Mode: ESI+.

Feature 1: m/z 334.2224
# INTENSE (over 30%)
111.0441 [C6H7O2+] 115.0754 [C6H11O2+] 125.0962 [C8H13O+] 129.0546 [C6H9O3+] 143.0703 [C7H11O3+] 157.1225 [C9H17O2+] 161.0810 [C7H13O4+]
# MODERATE (10 to 30%)
83.0493 [C5H7O+] 97.1012 [C7H13+] 101.0597 [C5H9O2+] 147.0649 [C6H11O4+] 267.1605 303.1799 [C15H27O6+ (CH5N lost)]
# FAINT (up to 10%)
83.0857 [C6H11+] 95.0856 [C7H11+] 97.0648 [C6H9O+] 288.2025 299.2016
ID: C16H32NO6+; most likely C16H28O6 as [M+NH4]+. No structure assigned. Class: Fatty Acyls. Observed at 9.9 min.

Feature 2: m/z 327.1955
# INTENSE (over 30%)
267.1732 295.1684 [C20H23O2+ (CH4O lost)] 327.1947 [C21H27O3+ (precursor)]
# MODERATE (10 to 30%)
81.0700 [C6H9+] 95.0855 [C7H11+] 105.0698 [C8H9+] 109.1012 [C8H13+] 121.1013 [C9H13+] 153.0699 [C12H9+] 171.1169 [C13H15+] 225.1281 [C16H17O+] 233.0360 239.1425 [C17H19O+ (C4H8O2 lost)] 253.1226 [C17H17O2+ (C4H10O lost)] 253.1582 [C18H21O+ (C3H6O2 lost)] 267.1380 [C18H19O2+ (C3H8O lost)] 282.2784 309.1842 [C21H25O2+ (H2O lost)]
ID: The ion is C21H27O3+. Observed at 10.3 min.

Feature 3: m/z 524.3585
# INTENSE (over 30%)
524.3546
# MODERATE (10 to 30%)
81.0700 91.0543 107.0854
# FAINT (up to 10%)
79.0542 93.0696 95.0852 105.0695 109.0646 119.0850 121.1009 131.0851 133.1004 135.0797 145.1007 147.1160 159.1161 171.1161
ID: Unassigned. Observed at 9.9 min.

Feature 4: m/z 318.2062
# INTENSE (over 30%)
270.2788 283.1687 [C19H23O2+ (H2O + NH3 lost)] 301.1792 [C19H25O3+ (NH3 lost)]
# MODERATE (10 to 30%)
88.0754 95.0853 [C7H11+] 99.0806 [C6H11O+] 122.0809 159.0800 [C11H11O+] 171.1165 [C13H15+] 173.1327 [C13H17+] 185.0959 [C13H13O+] 186.1032 [C13H14O+•] 191.1423 [C13H19O+] 199.1115 [C14H15O+] 223.1685 [C14H23O2+ (C5H5NO lost)] 300.2870 318.2085 [C19H28NO3+ (precursor)]
# FAINT (up to 10%)
241.1584 [C17H21O+ (C2H7NO2 lost)]
ID: C19H28NO3+; most likely C19H24O3 as [M+NH4]+. No structure assigned. Observed at 9.7 min.

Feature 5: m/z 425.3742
# INTENSE (over 30%)
322.3103 [C21H40NO+]
# MODERATE (10 to 30%)
81.0700 [C6H9+] 95.0855 [C7H11+] 107.0855 [C8H11+] 121.1013 [C9H13+] 159.1172 [C12H15+] 357.1471
# FAINT (up to 10%)
93.0699 [C7H9+] 109.1012 [C8H13+] 119.0856 [C9H11+] 123.1170 [C9H15+] 133.1011 [C10H13+] 145.1012 [C11H13+] 147.1171 [C11H15+] 157.1015 [C12H13+] 171.1173 [C13H15+] 173.0962 [C12H13O+] 173.1326 [C13H17+]
ID: The ion is C25H49N2O3+. Class: Carboxylic acids and derivatives. Observed at 10.3 min.
Candidates for C25H48N2O3 [M+H]+, with the chance of each: CCCCCCCCC=CCCCCCCCC(=O)NCCC[N+](C)(C)CC(=O)[O-]: 27%; none of these: 73%

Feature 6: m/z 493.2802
# INTENSE (over 30%)
93.0699 [C7H9+] 95.0857 [C7H11+] 105.0699 [C8H9+] 107.0856 [C8H11+] 119.0856 [C9H11+] 121.1014 [C9H13+] 123.0804 [C8H11O+] 145.1012 [C11H13+] 149.0963 [C10H13O+] 159.1170 [C12H15+] 163.1123 [C11H15O+] 233.1161 443.2416 [C26H35O6+ (CH6O2 lost)] 461.2574
# MODERATE (10 to 30%)
133.1013 [C10H13+] 171.1165 [C13H15+] 197.1333 [C15H17+] 425.2326 [C26H33O5+ (CH8O3 lost)]
ID: The ion is C27H41O8+. Observed at 10.0 min.

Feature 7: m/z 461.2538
# INTENSE (over 30%)
81.0700 [C6H9+] 95.0491 [C6H7O+] 95.0854 [C7H11+] 105.0701 [C8H9+] 107.0855 [C8H11+] 109.0648 [C7H9O+] 109.1013 [C8H13+] 119.0857 [C9H11+] 121.1010 [C9H13+] 123.0805 [C8H11O+] 131.0853 [C10H11+] 133.1012 [C10H13+] 135.0804 [C9H11O+] 145.1009 [C11H13+] 149.0961 [C10H13O+] 157.1010 [C12H13+] 189.0914 [C12H13O2+] 461.2560 [C26H37O7+ (precursor)]
ID: C26H37O7+; most likely C26H36O7 as [M+H]+. No structure assigned. Observed at 9.7 min.

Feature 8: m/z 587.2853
# INTENSE (over 30%)
81.0337 [C5H5O+]
# MODERATE (10 to 30%)
111.0441 [C6H7O2+] 153.0547 [C8H9O3+] 359.1489 [C20H23O6+] 587.2849 [C32H43O10+ (precursor)]
# FAINT (up to 10%)
83.0493 [C5H7O+] 121.0286 165.0547 173.0963 189.0915 [C12H13O2+] 201.0911 225.0913 229.0863 267.0650 373.1656 389.1595 499.2333 569.2764
ID: The ion is C32H43O10+. Observed at 9.6 min.

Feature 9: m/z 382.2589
# INTENSE (over 30%)
265.1586 [C19H21O+] 283.1688 [C19H23O2+ (C2H13NO3 lost)] 301.1796 [C19H25O3+ (C2H11NO2 lost)] 315.1952 [C20H27O3+ (CH9NO2 lost)] 333.2052 [C20H29O4+ (CH7NO lost)]
# MODERATE (10 to 30%)
115.0753 [C6H11O2+] 223.1482 241.1587 255.1744 [C18H23O+] 273.1851 [C18H25O2+]
# FAINT (up to 10%)
95.0856 [C7H11+] 107.0856 [C8H11+] 119.0856 [C9H11+] 157.1010 [C12H13+] 159.1170 [C12H15+] 199.1116 [C14H15O+] 213.1639 259.1703
ID: The ion is C21H36NO5+. Observed at 10.1 min.

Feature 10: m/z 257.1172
# INTENSE (over 30%)
105.0335 [C7H5O+] 197.1321 239.1805 240.0964 257.1181 [C16H17O3+ (precursor)]
# MODERATE (10 to 30%)
119.0855 [C9H11+] 145.1014 [C11H13+] 155.0854 [C12H11+] 157.1011 [C12H13+] 159.1171 [C12H15+ (C4H2O3 lost)] 169.1010 [C13H13+ (C3H4O3 lost)] 173.1328 [C13H17+ (C3O3 lost)] 183.1167 [C14H15+ (C2H2O3 lost)] 187.1122 [C13H15O+ (C3H2O2 lost)] 197.0954 [C14H13O+ (C2H4O2 lost)] 211.1477 229.1227 [C15H17O2+ (CO lost)] 239.1429
ID: The ion is C16H17O3+. Observed at 9.7 min.

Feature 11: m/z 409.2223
# INTENSE (over 30%)
119.0852 [C9H11+] 133.1010 [C10H13+] 147.0804 [C10H11O+] 147.1169 [C11H15+] 171.1169 [C13H15+] 173.0961 [C12H13O+] 175.1121 [C12H15O+] 179.1067 [C11H15O2+] 187.1122 [C13H15O+] 217.1230 [C14H17O2+] 229.1224 [C15H17O2+] 231.1379 [C15H19O2+] 249.1488 [C15H21O3+] 271.1690 [C18H23O2+] 317.1749 [C19H25O4+ (C3H8O3 lost)] 331.1907 [C20H27O4+ (C2H6O3 lost)] 377.1947 [C21H29O6+ (CH4O lost)] 409.2218 [C22H33O7+ (precursor)]
ID: Tentative composition C22H33O7+. Observed at 9.5 min.

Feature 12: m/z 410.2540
# INTENSE (over 30%)
361.2012 [C21H29O5+ (CH7NO lost)]
# MODERATE (10 to 30%)
121.1012 [C9H13+] 159.1169 [C12H15+] 161.1326 [C12H17+] 201.1275 [C14H17O+] 229.1226 235.1694 [C15H23O2+] 247.1328 [C15H19O3+] 273.1847 [C18H25O2+] 343.1911 [C21H27O4+ (CH9NO2 lost)] 375.2170 [C22H31O5+ (H2O + NH3 lost)]
# FAINT (up to 10%)
133.1013 [C10H13+] 187.1120 [C13H15O+] 205.1217 [C13H17O2+] 213.1631 [C16H21+] 283.1693 [C19H23O2+] 301.1790 [C19H25O3+] 315.1960 [C20H27O3+ (C2H9NO3 lost)]
ID: C22H36NO6+; most likely C22H32O6 as [M+NH4]+. No structure assigned. Observed at 10.0 min.

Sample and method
Source given for the study: environmental samples
Instrument: Q Exactive
Material: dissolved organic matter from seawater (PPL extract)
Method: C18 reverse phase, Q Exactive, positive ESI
Extract: solid phase extraction (PPL), methanol
Title: Lab ETNP 2017 and 2018
